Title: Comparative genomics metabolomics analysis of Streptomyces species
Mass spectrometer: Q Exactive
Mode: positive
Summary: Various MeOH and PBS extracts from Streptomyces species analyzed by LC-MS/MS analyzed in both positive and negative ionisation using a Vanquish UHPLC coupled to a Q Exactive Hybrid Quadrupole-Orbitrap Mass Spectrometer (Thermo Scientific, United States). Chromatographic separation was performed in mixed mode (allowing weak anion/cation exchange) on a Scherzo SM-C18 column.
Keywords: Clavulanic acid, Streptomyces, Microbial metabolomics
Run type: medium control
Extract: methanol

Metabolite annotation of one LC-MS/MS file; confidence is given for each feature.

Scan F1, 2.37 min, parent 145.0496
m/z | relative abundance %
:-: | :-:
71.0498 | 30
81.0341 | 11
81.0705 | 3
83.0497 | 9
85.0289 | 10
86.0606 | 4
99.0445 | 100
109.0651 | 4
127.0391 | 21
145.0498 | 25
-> Composition C6H9O4+; not identified further. Confidence 1.00.
Fragment ions: 145.0498 C6H9O4+ precursor; 127.0391 C6H7O3+; 99.0445 C5H7O2+; 85.0289 C4H5O2+; 83.0497 C5H7O+; 81.0341 C5H5O+; 71.0498 C4H7O+

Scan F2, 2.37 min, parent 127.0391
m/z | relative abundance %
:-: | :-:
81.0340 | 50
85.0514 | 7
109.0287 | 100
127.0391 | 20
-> Composition C6H7O3+; not identified further. Confidence 1.00.
Fragment ions: 127.0391 C6H7O3+ precursor; 109.0287 C6H5O2+; 81.0340 C5H5O+

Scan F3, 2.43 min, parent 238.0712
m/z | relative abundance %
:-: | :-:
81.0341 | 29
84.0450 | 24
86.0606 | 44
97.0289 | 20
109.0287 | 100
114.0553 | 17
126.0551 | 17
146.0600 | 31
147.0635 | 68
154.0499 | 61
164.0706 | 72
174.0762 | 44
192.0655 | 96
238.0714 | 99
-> Composition C11H12NO5+; not identified further. Confidence 1.00.
Fragment ions: 238.0714 C11H12NO5+ precursor; 192.0655 C10H10NO3+; 164.0706 C9H10NO2+; 154.0499 C7H8NO3+; 146.0600 C9H8NO+; 126.0551 C6H8NO2+; 114.0553 C5H8NO2+; 109.0287 C6H5O2+; 97.0289 C5H5O2+; 86.0606 C4H8NO+; 84.0450 C4H6NO+; 81.0341 C5H5O+

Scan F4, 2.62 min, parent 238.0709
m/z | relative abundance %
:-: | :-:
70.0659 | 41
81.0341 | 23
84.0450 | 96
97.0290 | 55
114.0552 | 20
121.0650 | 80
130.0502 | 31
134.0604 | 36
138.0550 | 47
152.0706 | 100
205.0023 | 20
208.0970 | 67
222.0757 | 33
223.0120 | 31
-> Composition C11H12NO5+; not identified further. Confidence 0.93.
Fragment ions: 152.0706 C8H10NO2+; 138.0550 C7H8NO2+; 134.0604 C8H8NO+; 130.0502 C5H8NO3+; 121.0650 C8H9O+; 114.0552 C5H8NO2+; 97.0290 C5H5O2+; 84.0450 C4H6NO+; 81.0341 C5H5O+; 70.0659 C4H8N+

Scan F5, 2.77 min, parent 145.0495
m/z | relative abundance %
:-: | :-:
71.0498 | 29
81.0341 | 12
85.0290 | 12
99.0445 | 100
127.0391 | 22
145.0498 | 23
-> Composition C6H9O4+; not identified further. Confidence 1.00.
Fragment ions: 145.0498 C6H9O4+ precursor; 127.0391 C6H7O3+; 99.0445 C5H7O2+; 85.0290 C4H5O2+; 81.0341 C5H5O+; 71.0498 C4H7O+

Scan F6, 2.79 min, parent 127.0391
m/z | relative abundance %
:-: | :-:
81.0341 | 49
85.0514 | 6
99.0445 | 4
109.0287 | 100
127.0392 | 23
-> Composition C6H7O3+; not identified further. Confidence 1.00.
Fragment ions: 127.0392 C6H7O3+ precursor; 109.0287 C6H5O2+; 99.0445 C5H7O2+; 81.0341 C5H5O+

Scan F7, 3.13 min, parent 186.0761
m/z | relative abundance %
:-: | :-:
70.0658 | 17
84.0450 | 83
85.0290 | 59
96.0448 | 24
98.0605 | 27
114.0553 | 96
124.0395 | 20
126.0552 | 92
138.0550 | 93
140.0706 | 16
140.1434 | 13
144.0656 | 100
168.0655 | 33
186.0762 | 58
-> Composition C8H12NO4+; not identified further. Confidence 1.00.
Fragment ions: 186.0762 C8H12NO4+ precursor; 168.0655 C8H10NO3+; 144.0656 C6H10NO3+; 140.0706 C7H10NO2+; 138.0550 C7H8NO2+; 126.0552 C6H8NO2+; 124.0395 C6H6NO2+; 114.0553 C5H8NO2+; 98.0605 C5H8NO+; 96.0448 C5H6NO+; 85.0290 C4H5O2+; 84.0450 C4H6NO+; 70.0658 C4H8N+

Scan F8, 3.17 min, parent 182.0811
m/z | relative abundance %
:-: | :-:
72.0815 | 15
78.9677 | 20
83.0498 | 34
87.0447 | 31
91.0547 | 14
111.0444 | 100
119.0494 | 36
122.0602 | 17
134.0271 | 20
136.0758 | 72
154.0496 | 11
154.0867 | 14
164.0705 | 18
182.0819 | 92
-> Composition C9H12NO3+; not identified further. Confidence 1.00.
Fragment ions: 182.0819 C9H12NO3+ precursor; 164.0705 C9H10NO2+; 154.0867 C8H12NO2+; 154.0496 C7H8NO3+; 136.0758 C8H10NO+; 122.0602 C7H8NO+; 119.0494 C8H7O+; 111.0444 C6H7O2+; 91.0547 C7H7+; 87.0447 C4H7O2+; 83.0498 C5H7O+

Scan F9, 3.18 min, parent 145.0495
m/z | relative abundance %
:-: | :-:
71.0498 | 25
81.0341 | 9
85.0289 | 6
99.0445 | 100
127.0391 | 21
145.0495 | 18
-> Composition C6H9O4+; not identified further. Confidence 1.00.
Fragment ions: 145.0495 C6H9O4+ precursor; 127.0391 C6H7O3+; 99.0445 C5H7O2+; 85.0289 C4H5O2+; 81.0341 C5H5O+; 71.0498 C4H7O+

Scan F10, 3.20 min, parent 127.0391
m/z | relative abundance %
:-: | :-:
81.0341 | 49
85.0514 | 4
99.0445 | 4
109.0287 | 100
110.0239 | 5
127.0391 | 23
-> Composition C6H7O3+; not identified further. Confidence 1.00.
Fragment ions: 127.0391 C6H7O3+ precursor; 109.0287 C6H5O2+; 99.0445 C5H7O2+; 81.0341 C5H5O+

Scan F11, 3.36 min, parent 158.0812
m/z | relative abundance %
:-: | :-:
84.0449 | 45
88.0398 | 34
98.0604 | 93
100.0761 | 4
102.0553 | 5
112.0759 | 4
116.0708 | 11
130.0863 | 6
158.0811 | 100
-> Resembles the [M+H]+ spectrum of N-acetyl-dl-glutamic acid (CC(=O)NC(CCC(=O)O)C(=O)O, m/z 190.0710); the precursor differs by -O2. That gives C7H11NO3 ([M+H]+). Suggests two oxygens fewer. The formula is firmer than the structure.
Fragment ions: 158.0811 C7H12NO3+ precursor; 130.0863 C6H12NO2+; 116.0708 C5H10NO2+; 112.0759 C6H10NO+; 102.0553 C4H8NO2+; 98.0604 C5H8NO+; 88.0398 C3H6NO2+; 84.0449 C4H6NO+

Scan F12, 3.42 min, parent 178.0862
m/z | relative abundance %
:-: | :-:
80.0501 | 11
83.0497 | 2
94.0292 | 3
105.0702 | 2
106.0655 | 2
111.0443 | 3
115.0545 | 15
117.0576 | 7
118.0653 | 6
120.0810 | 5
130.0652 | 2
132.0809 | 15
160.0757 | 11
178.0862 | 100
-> Likely formula C10H11NO2 ([M+H]+, ion C10H12NO2+). Confidence 0.91.
Structure candidates for C10H11NO2 [M+H]+, most likely first: 42% 5-[2H-Pyrrol-4-(3H)-ylidenemethyl]-2-furanmethanol, OCc1ccc(C=C2C=NCC2)o1; 12% 2-(hydroxymethyl)-3-(1H-pyrrol-2-yl)cyclopent-2-en-1-one, O=C1CCC(c2ccc[nH]2)=C1CO; 46% other
Fragment ions: 178.0862 C10H12NO2+ precursor; 160.0757 C10H10NO+; 132.0809 C9H10N+; 130.0652 C9H8N+; 120.0810 C8H10N+; 118.0653 C8H8N+; 117.0576 C8H7N+•; 115.0545 C9H7+; 111.0443 C6H7O2+; 106.0655 C7H8N+; 105.0702 C8H9+; 94.0292 C5H4NO+; 83.0497 C5H7O+; 80.0501 C5H6N+

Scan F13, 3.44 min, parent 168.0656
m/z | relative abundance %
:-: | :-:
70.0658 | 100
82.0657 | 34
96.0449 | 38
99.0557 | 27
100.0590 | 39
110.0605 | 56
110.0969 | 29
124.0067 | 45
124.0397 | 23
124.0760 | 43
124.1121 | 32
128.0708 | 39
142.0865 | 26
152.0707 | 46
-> Likely formula C8H9NO3 ([M+H]+, ion C8H10NO3+). Confidence 0.97.
Fragment ions: 124.0760 C7H10NO+; 124.0397 C6H6NO2+; 110.0605 C6H8NO+; 96.0449 C5H6NO+; 82.0657 C5H8N+; 70.0658 C4H8N+

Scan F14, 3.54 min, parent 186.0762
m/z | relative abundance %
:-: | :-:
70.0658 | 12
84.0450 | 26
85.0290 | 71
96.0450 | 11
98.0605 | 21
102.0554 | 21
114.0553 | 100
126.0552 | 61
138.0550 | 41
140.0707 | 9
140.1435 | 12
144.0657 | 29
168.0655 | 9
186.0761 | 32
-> Composition C8H12NO4+; not identified further. Confidence 1.00.
Fragment ions: 186.0761 C8H12NO4+ precursor; 168.0655 C8H10NO3+; 144.0657 C6H10NO3+; 140.0707 C7H10NO2+; 138.0550 C7H8NO2+; 126.0552 C6H8NO2+; 114.0553 C5H8NO2+; 102.0554 C4H8NO2+; 98.0605 C5H8NO+; 96.0450 C5H6NO+; 85.0290 C4H5O2+; 84.0450 C4H6NO+; 70.0658 C4H8N+

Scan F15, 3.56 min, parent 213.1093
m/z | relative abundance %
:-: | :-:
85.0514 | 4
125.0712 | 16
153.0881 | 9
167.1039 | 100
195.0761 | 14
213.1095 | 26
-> Likely formula C7H12N6O2 ([M+H]+, ion C7H13N6O2+). Likely class: Carboxylic acids and derivatives. Confidence 0.98.
Structure candidates for C7H12N6O2 [M+H]+, most likely first: 15% CCC(Nc1nc(N)nc(N)n1)C(=O)O (in silico); 3% CC(C)(Nc1nc(N)nc(N)n1)C(=O)O (in silico); 82% other
Fragment ions: 213.1095 C7H13N6O2+ precursor; 195.0761 C7H9N5O2+•; 167.1039 C6H11N6+

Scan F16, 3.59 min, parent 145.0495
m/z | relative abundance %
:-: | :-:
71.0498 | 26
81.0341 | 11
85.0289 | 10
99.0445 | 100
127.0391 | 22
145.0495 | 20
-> Composition C6H9O4+; not identified further. Confidence 1.00.
Fragment ions: 145.0495 C6H9O4+ precursor; 127.0391 C6H7O3+; 99.0445 C5H7O2+; 85.0289 C4H5O2+; 81.0341 C5H5O+; 71.0498 C4H7O+

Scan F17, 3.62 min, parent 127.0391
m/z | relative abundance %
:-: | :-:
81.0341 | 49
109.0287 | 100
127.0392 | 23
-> Composition C6H7O3+; not identified further. Confidence 1.00.
Fragment ions: 127.0392 C6H7O3+ precursor; 109.0287 C6H5O2+; 81.0341 C5H5O+

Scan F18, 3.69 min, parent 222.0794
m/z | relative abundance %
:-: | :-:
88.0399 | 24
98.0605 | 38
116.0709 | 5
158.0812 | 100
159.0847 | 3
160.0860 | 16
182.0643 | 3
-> Likely formula C8H15NO4S ([M+H]+, ion C8H16NO4S+). Likely class: Carboxylic acids and derivatives. Confidence 0.97.
Fragment ions: 158.0812 C7H12NO3+; 116.0709 C5H10NO2+; 98.0605 C5H8NO+; 88.0399 C3H6NO2+

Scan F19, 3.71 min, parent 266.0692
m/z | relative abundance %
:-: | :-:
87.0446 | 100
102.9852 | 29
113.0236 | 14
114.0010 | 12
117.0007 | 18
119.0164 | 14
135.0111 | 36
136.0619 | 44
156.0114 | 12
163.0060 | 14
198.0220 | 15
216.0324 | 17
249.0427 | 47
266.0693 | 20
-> Likely formula C9H15NO6S ([M+H]+, ion C9H16NO6S+). Likely class: Carboxylic acids and derivatives. Confidence 0.99.
Fragment ions: 266.0693 C9H16NO6S+ precursor; 249.0427 C9H13O6S+; 216.0324 C8H10NO4S+; 198.0220 C8H8NO3S+; 163.0060 C5H7O4S+; 156.0114 C6H6NO2S+; 135.0111 C4H7O3S+; 119.0164 C4H7O2S+; 117.0007 C4H5O2S+; 114.0010 C4H4NOS+; 113.0236 C5H5O3+; 102.9852 C3H3O2S+; 87.0446 C4H7O2+

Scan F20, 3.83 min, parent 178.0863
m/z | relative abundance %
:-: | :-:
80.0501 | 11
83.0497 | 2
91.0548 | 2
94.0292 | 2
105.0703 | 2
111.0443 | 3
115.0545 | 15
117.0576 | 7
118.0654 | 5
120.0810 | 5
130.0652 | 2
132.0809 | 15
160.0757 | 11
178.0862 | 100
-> Likely formula C10H11NO2 ([M+H]+, ion C10H12NO2+). Confidence 0.84.
Structure candidates for C10H11NO2 [M+H]+, most likely first: 42% 5-[2H-Pyrrol-4-(3H)-ylidenemethyl]-2-furanmethanol, OCc1ccc(C=C2C=NCC2)o1; 11% 2-(hydroxymethyl)-3-(1H-pyrrol-2-yl)cyclopent-2-en-1-one, O=C1CCC(c2ccc[nH]2)=C1CO; 47% other
Fragment ions: 178.0862 C10H12NO2+ precursor; 160.0757 C10H10NO+; 132.0809 C9H10N+; 130.0652 C9H8N+; 120.0810 C8H10N+; 118.0654 C8H8N+; 117.0576 C8H7N+•; 115.0545 C9H7+; 111.0443 C6H7O2+; 105.0703 C8H9+; 94.0292 C5H4NO+; 91.0548 C7H7+; 83.0497 C5H7O+; 80.0501 C5H6N+

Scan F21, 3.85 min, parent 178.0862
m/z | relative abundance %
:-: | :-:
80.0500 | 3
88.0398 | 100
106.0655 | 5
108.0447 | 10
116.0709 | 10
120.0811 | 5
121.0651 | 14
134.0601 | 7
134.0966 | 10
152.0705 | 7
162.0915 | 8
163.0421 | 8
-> Composition C10H12NO2+; not identified further. Confidence 0.99.
Fragment ions: 152.0705 C8H10NO2+; 134.0966 C9H12N+; 134.0601 C8H8NO+; 121.0651 C8H9O+; 120.0811 C8H10N+; 108.0447 C6H6NO+; 106.0655 C7H8N+; 88.0398 C3H6NO2+

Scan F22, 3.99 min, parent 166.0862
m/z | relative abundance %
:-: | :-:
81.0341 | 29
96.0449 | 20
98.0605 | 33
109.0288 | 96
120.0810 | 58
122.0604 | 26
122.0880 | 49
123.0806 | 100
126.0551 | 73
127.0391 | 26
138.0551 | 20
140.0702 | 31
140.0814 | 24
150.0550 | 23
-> Composition C9H12NO2+; not identified further. Confidence 0.99.
Fragment ions: 150.0550 C8H8NO2+; 140.0702 C7H10NO2+; 138.0551 C7H8NO2+; 126.0551 C6H8NO2+; 123.0806 C8H11O+; 122.0604 C7H8NO+; 120.0810 C8H10N+; 109.0288 C6H5O2+; 98.0605 C5H8NO+; 96.0449 C5H6NO+; 81.0341 C5H5O+

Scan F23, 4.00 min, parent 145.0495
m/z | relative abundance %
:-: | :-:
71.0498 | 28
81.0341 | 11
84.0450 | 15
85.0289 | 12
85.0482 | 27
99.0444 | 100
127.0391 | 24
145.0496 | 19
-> Composition C6H9O4+; not identified further. Confidence 1.00.
Fragment ions: 145.0496 C6H9O4+ precursor; 127.0391 C6H7O3+; 99.0444 C5H7O2+; 85.0289 C4H5O2+; 81.0341 C5H5O+; 71.0498 C4H7O+

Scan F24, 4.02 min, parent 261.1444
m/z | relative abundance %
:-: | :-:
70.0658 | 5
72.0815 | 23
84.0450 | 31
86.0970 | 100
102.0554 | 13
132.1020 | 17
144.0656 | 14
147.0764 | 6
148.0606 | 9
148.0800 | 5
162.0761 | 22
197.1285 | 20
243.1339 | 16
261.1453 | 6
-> Likely formula C11H20N2O5 ([M+H]+, ion C11H21N2O5+). Likely class: Carboxylic acids and derivatives. Confidence 0.98.
Structure candidates for C11H20N2O5 [M+H]+, most likely first: 10% glutamylisoleucine, CCC(C)C(NC(=O)C(N)CCC(=O)O)C(=O)O; 7% Glu-Leu, CC(C)CC(NC(=O)C(N)CCC(=O)O)C(=O)O; 83% other
Fragment ions: 261.1453 C11H21N2O5+ precursor; 243.1339 C11H19N2O4+; 197.1285 C10H17N2O2+; 162.0761 C6H12NO4+; 148.0606 C5H10NO4+; 147.0764 C5H11N2O3+; 144.0656 C6H10NO3+; 132.1020 C6H14NO2+; 102.0554 C4H8NO2+; 86.0970 C5H12N+; 84.0450 C4H6NO+; 72.0815 C4H10N+; 70.0658 C4H8N+

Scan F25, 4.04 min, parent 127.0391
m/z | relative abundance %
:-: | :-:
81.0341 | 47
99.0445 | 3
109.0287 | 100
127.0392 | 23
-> Composition C6H7O3+; not identified further. Confidence 1.00.
Fragment ions: 127.0392 C6H7O3+ precursor; 109.0287 C6H5O2+; 81.0341 C5H5O+

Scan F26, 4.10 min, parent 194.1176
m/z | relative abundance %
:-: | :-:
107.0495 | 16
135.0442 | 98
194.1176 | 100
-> Composition C11H16NO2+; not identified further. Confidence 1.00.
Fragment ions: 194.1176 C11H16NO2+ precursor; 135.0442 C8H7O2+; 107.0495 C7H7O+

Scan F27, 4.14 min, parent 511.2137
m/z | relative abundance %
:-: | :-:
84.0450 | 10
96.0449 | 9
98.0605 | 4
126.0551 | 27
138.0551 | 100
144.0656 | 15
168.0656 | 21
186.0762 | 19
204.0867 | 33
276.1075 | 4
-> Composition C20H35N2O13+; not identified further. Likely class: Organooxygen compounds. Confidence 1.00.
Fragment ions: 276.1075 C11H18NO7+; 204.0867 C8H14NO5+; 186.0762 C8H12NO4+; 168.0656 C8H10NO3+; 144.0656 C6H10NO3+; 138.0551 C7H8NO2+; 126.0551 C6H8NO2+; 98.0605 C5H8NO+; 96.0449 C5H6NO+; 84.0450 C4H6NO+

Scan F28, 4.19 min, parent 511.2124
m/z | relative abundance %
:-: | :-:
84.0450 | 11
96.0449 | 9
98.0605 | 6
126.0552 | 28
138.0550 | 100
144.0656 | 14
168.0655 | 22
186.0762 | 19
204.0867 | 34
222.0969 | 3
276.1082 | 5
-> Composition C20H35N2O13+; not identified further. Likely class: Organooxygen compounds. Confidence 1.00.
Fragment ions: 276.1082 C11H18NO7+; 204.0867 C8H14NO5+; 186.0762 C8H12NO4+; 168.0655 C8H10NO3+; 144.0656 C6H10NO3+; 138.0550 C7H8NO2+; 126.0552 C6H8NO2+; 98.0605 C5H8NO+; 96.0449 C5H6NO+; 84.0450 C4H6NO+

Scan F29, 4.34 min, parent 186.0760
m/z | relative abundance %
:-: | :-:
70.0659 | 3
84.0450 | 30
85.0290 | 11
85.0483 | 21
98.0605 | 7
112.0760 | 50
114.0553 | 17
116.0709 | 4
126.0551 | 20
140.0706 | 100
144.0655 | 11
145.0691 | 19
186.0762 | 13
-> Composition C8H12NO4+; not identified further. Confidence 1.00.
Fragment ions: 186.0762 C8H12NO4+ precursor; 144.0655 C6H10NO3+; 140.0706 C7H10NO2+; 126.0551 C6H8NO2+; 114.0553 C5H8NO2+; 112.0760 C6H10NO+; 98.0605 C5H8NO+; 85.0290 C4H5O2+; 84.0450 C4H6NO+

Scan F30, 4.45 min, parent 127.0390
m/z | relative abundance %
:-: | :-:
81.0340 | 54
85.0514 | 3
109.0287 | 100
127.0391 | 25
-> Composition C6H7O3+; not identified further. Confidence 1.00.
Fragment ions: 127.0391 C6H7O3+ precursor; 109.0287 C6H5O2+; 81.0340 C5H5O+

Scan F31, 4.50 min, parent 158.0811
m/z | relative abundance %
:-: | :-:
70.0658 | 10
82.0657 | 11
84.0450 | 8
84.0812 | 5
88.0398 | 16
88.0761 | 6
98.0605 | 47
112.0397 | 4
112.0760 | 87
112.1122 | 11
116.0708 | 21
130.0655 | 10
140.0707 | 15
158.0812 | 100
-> Composition C7H12NO3+; not identified further. Confidence 1.00.
Fragment ions: 158.0812 C7H12NO3+ precursor; 140.0707 C7H10NO2+; 116.0708 C5H10NO2+; 112.0760 C6H10NO+; 112.0397 C5H6NO2+; 98.0605 C5H8NO+; 88.0761 C4H10NO+; 88.0398 C3H6NO2+; 84.0812 C5H10N+; 84.0450 C4H6NO+; 82.0657 C5H8N+; 70.0658 C4H8N+

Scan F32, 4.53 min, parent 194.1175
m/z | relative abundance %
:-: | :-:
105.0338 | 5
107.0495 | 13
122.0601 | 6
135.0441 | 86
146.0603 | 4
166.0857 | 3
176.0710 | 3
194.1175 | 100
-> Composition C11H16NO2+; not identified further. Confidence 1.00.
Fragment ions: 194.1175 C11H16NO2+ precursor; 146.0603 C9H8NO+; 135.0441 C8H7O2+; 122.0601 C7H8NO+; 107.0495 C7H7O+; 105.0338 C7H5O+

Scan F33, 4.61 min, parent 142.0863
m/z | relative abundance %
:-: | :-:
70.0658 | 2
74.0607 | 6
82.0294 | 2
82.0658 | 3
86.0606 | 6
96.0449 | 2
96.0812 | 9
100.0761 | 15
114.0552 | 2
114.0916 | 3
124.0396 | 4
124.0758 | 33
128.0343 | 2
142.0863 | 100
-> Composition C7H12NO2+; not identified further. Confidence 0.97.
Fragment ions: 142.0863 C7H12NO2+ precursor; 124.0758 C7H10NO+; 114.0916 C6H12NO+; 114.0552 C5H8NO2+; 100.0761 C5H10NO+; 96.0812 C6H10N+; 96.0449 C5H6NO+; 86.0606 C4H8NO+; 82.0658 C5H8N+; 82.0294 C4H4NO+; 74.0607 C3H8NO+; 70.0658 C4H8N+
